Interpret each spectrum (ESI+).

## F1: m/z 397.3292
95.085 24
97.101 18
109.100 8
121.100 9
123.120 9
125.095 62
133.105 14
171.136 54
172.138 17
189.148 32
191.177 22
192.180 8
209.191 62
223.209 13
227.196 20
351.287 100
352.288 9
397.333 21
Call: Fragments: 351.287 C22H39O3+, 189.148 C10H21O3+, 171.136 C10H19O2+, 125.095 C8H13O+, 97.101 C7H13+, 95.085 C7H11+. Ion C24H45O4+, likely [M+H]+ of C24H44O4; structure open. Class: Fatty Acyls. Observed at 8.6 min.

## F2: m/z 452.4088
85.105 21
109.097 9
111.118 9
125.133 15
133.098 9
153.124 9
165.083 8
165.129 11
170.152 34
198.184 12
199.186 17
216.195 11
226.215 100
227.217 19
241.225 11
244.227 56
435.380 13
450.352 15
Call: Composition C28H54NO3+; not identified further. Observed at 8.8 min.

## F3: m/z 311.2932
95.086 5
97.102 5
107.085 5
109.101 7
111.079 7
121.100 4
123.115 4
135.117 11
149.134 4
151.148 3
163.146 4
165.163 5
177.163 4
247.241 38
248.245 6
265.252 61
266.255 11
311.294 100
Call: Ion C20H39O2+, likely [M+H]+ of C20H38O2; structure open. Class: Fatty Acyls. Observed at 8.9 min.

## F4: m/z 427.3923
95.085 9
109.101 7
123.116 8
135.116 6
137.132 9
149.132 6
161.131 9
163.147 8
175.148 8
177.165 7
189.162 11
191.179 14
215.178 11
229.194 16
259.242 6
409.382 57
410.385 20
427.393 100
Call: Composition C30H51O+; not identified further. Observed at 9.7 min.

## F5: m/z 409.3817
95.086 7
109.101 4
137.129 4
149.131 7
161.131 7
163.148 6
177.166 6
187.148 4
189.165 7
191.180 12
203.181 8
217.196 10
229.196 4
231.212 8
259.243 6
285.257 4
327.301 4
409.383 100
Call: Assigned ions: 217.196 C16H25+, 191.180 C14H23+. Composition C30H49+; not identified further. Observed at 9.7 min.
Chance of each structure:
- Dammarenediol II, CC(C)=CCCC(C)(O)C1CCC2(C)C1CCC1C3(C)CCC(O)C(C)(C)C3CCC12C as [M+H-2H2O]+ (8%)
- 3-Epilupeol, C=C(C)C1CCC2(C)CCC3(C)C(CCC4C5(C)CCC(O)C(C)(C)C5CCC43C)C12 as [M+H-H2O]+ (4%)
- something else (88%)

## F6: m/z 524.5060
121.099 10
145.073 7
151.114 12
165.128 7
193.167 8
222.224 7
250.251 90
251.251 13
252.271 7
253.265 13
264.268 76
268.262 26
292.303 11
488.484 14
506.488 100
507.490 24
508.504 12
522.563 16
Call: Ion C33H66NO3+, likely [M+H]+ of C33H65NO3; structure open. Class: Sphingolipids. Observed at 9.7 min.

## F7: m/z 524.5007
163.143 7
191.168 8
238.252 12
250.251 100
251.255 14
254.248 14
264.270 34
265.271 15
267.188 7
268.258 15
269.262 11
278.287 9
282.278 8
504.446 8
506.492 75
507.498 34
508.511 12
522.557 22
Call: Cer 33:1;O2, C33H65NO3, [M+H]+; ceramide by its class-specific fragments. Observed at 9.7 min.

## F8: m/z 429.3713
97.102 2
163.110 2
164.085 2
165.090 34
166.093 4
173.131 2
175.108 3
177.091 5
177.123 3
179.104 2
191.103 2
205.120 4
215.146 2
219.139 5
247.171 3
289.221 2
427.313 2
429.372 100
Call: Composition C29H49O2+; not identified further. Observed at 9.7 min.

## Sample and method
Organism: Homo sapiens
Acquired on: maXis
Preparation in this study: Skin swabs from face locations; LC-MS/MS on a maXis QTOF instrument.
Sample: material: facial skin swab; treatment: Colgate facial cleanser; time: day 1, 8 hours after first use
Dataset: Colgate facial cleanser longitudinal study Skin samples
Tags: Facial cleanser, skin, temporal
